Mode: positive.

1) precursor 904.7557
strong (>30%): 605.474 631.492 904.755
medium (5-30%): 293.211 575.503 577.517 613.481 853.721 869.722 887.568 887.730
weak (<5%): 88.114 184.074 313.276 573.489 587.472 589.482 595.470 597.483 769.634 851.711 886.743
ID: The ion is C55H102NO8+. Likely class: Glycerolipids. RT = 541 s.
Fragment ions: 904.755 precursor | 887.730 C55H99O8+ | 869.722 C55H97O7+ | 853.721 C54H95NO6+• | 851.711 C55H95O6+ | 631.492 C39H67O6+ | 589.482 C37H65O5+ | 577.517 C37H69O4+ | 575.503 C37H67O4+ | 293.211 C18H29O3+

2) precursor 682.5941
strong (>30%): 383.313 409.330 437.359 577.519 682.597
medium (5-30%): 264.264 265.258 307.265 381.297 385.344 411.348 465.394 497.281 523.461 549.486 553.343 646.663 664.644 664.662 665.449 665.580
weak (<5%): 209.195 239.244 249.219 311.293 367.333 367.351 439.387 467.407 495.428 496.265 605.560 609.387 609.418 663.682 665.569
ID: [M+NH4]+ of TG 38:1, C41H76O6 (rule-based lipid annotation). RT = 536 s.
Fragment ions: 682.597 precursor | 665.569 C41H77O6+ | 577.519 C37H69O4+ | 549.486 C35H65O4+ | 467.407 C29H55O4+ | 465.394 C29H53O4+ | 411.348 C25H47O4+ | 409.330 C25H45O4+ | 383.313 C23H43O4+ | 311.293 C20H39O2+ | 307.265 C20H35O2+

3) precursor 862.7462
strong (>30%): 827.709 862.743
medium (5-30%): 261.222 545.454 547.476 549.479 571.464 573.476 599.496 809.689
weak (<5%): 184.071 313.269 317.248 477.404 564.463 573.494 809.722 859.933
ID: The ion is C53H100NO7+. RT = 539 s.
Fragment ions: 862.743 precursor | 827.709 C53H95O6+ | 809.722 C50H97O7+ | 564.463 C34H62NO5+ | 549.479 C34H63NO4+• | 547.476 C35H63O4+ | 545.454 C35H61O4+ | 261.222 C18H29O+

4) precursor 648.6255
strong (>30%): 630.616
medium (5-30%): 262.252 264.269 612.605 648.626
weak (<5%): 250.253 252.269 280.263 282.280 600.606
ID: Likely formula C42H81NO3 ([M+H]+, ion C42H82NO3+). RT = 515 s.
Fragment ions: 648.626 precursor | 630.616 C42H80NO2+ | 612.605 C42H78NO+ | 280.263 C18H34NO+ | 264.269 C18H34N+ | 262.252 C18H32N+

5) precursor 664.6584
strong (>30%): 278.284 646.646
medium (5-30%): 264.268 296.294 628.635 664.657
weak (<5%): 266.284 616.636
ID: The ion is C43H86NO3+. Likely class: Sphingolipids. RT = 544 s.
Fragment ions: 664.657 precursor | 646.646 C43H84NO2+ | 296.294 C19H38NO+ | 278.284 C19H36N+ | 266.284 C18H36N+ | 264.268 C18H34N+

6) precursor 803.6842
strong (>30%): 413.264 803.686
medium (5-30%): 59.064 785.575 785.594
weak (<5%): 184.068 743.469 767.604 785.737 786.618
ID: The ion is C49H91N2O6+. This ion alone may not settle the call. RT = 563 s.
Fragment ions: 803.686 precursor | 413.264 C21H37N2O6+

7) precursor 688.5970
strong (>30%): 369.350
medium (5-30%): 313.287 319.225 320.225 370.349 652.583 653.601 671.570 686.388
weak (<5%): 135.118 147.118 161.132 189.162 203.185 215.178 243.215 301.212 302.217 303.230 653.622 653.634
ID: Lipid: CE 20:5 (C47H74O2, [M+NH4]+). The chain is known only by its carbons and double bonds. RT = 556 s.
Fragment ions: 652.583 C47H74N+ | 370.349 C26H44N+ | 369.350 C27H45+ | 147.118 C11H15+

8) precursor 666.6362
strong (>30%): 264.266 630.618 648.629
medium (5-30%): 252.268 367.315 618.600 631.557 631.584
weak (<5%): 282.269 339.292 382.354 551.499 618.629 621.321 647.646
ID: Lipid Cer 42:1;O3 (C42H83NO4, [M+H]+); chains and positions are not fixed. RT = 525 s.
Fragment ions: 648.629 C42H82NO3+ | 630.618 C42H80NO2+ | 252.268 C17H34N+

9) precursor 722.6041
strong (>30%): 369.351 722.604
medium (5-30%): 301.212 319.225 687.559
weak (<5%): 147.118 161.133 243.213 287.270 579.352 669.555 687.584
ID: Lipid CE 20:4;O2 (C47H76O4, [M+NH4]+); chains and positions are not fixed. RT = 516 s.
Fragment ions: 722.604 precursor | 369.351 C27H45+ | 319.225 C20H31O3+

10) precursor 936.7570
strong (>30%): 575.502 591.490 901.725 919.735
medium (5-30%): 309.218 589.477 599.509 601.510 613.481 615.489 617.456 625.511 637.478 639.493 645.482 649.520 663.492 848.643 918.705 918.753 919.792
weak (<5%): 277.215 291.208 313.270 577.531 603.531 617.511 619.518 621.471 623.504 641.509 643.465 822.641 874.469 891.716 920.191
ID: The ion is C57H103NNaO7+. This ion alone may not settle the call. RT = 554 s.
Fragment ions: 919.735 C57H100NaO7+ | 918.753 C57H101NNaO6+ | 663.492 C41H68NaO5+ | 649.520 C41H70NaO4+ | 639.493 C39H68NaO5+ | 637.478 C39H66NaO5+ | 625.511 C40H67NO4+• | 615.489 C38H65NO5+• | 591.490 C36H65NO5+• | 589.477 C35H66NaO5+ | 577.531 C39H70NaO+ | 309.218 C20H30NaO+

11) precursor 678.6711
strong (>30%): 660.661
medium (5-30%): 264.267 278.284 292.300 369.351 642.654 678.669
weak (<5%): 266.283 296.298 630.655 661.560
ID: Likely formula C44H87NO3 ([M+H]+, ion C44H88NO3+). RT = 555 s.
Fragment ions: 678.669 precursor | 660.661 C44H86NO2+ | 642.654 C44H84NO+ | 369.351 C27H45+ | 292.300 C20H38N+ | 278.284 C19H36N+ | 264.267 C18H34N+

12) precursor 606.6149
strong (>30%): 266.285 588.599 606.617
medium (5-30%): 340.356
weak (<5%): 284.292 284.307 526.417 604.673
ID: The ion is C40H80NO2+. Likely class: Sphingolipids. RT = 517 s.
Ranked candidates for C40H79NO2 [M+H]+: N-[(E,2S,3R)-3-hydroxyoctadec-4-en-2-yl]docosanamide, CCCCCCCCCCCCCC=CC(O)C(C)NC(=O)CCCCCCCCCCCCCCCCCCCCC: 43% | CCCCCCCCCCCCCC=CC(O)CCNC(=O)CCCCCCCCCCCCCCCCCCCCC (in silico): 3% | CCCCCCCCCCCCCC=CCC(CO)NC(=O)CCCCCCCCCCCCCCCCCCCCC (in silico): 3% | something else: 51%
Fragment ions: 606.617 precursor | 340.356 C22H46NO+ | 266.285 C18H36N+

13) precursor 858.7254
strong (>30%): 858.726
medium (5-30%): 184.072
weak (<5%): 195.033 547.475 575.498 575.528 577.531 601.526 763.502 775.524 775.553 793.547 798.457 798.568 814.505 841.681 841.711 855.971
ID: Level 3: PC O-42:1 | C50H100NO7P | [M+H]+. Sum composition; the individual chains are not resolved. RT = 549 s.
Fragment ions: 858.726 precursor | 841.711 C50H98O7P+ | 184.072 C5H15NO4P+

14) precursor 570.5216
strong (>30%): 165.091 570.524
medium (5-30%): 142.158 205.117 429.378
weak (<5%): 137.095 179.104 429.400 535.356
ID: The ion is C38H68NO2+. RT = 558 s.
Fragment ions: 570.524 precursor | 165.091 C10H13O2+ | 142.158 C9H20N+

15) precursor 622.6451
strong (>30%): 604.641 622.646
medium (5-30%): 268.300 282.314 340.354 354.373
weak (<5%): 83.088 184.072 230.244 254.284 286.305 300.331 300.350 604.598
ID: Likely formula C41H83NO2 ([M+H]+, ion C41H84NO2+). Likely class: Fatty Acyls. RT = 547 s.
Ranked candidates for C41H83NO2 [M+H]+: CCCCCCCCCCCCCCCCCCCCCCC(=O)NC(C)C(O)CCCCCCCCCCCCCCC (in silico): 19% | something else: 81%
Fragment ions: 622.646 precursor | 604.641 C41H82NO+ | 354.373 C23H48NO+ | 282.314 C19H40N+ | 268.300 C18H38N+

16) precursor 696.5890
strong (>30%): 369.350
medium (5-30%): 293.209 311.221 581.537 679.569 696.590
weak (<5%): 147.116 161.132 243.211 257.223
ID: Likely formula C45H74O4 ([M+NH4]+, ion C45H78NO4+). RT = 528 s.
Fragment ions: 696.590 precursor | 679.569 C45H75O4+ | 369.350 C27H45+ | 311.221 C18H31O4+

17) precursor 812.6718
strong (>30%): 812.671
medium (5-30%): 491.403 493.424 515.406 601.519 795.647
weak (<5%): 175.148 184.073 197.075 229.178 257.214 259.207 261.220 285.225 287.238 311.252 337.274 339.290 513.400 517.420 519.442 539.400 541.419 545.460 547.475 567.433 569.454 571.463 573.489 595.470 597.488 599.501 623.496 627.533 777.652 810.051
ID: Formula only (level 4): ion C51H90NO6+; adduct uncertain. RT = 562 s.
Fragment ions: 812.671 precursor | 795.647 C51H87O6+ | 627.533 C41H71O4+ | 623.496 C40H65NO4+• | 601.519 C39H69O4+ | 599.501 C39H67O4+ | 597.488 C39H65O4+ | 595.470 C39H63O4+ | 573.489 C37H65O4+ | 569.454 C37H61O4+ | 567.433 C36H57NO4+• | 545.460 C35H61O4+ | 519.442 C33H59O4+ | 493.424 C31H57O4+ | 339.290 C21H39O3+ | 337.274 C21H37O3+ | 287.238 C20H31O+ | 261.220 C18H29O+ | 259.207 C18H27O+ | 257.214 C18H27N+• | 184.073 C9H12O4+• | 175.148 C13H19+

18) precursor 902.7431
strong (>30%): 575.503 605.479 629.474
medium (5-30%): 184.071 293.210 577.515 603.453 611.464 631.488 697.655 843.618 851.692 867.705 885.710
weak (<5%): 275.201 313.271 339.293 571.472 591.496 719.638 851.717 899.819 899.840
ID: The ion is C55H100NO8+. RT = 526 s.
Fragment ions: 867.705 C55H95O7+ | 719.638 C42H87O8+ | 697.655 C47H85O3+ | 629.474 C39H65O6+ | 605.479 C37H65O6+ | 603.453 C36H61NO6+• | 575.503 C37H67O4+ | 293.210 C18H29O3+

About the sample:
Organism: Homo sapiens
Material: plasma
Time: visit 3
Clinical group: metabolic syndrome
Title: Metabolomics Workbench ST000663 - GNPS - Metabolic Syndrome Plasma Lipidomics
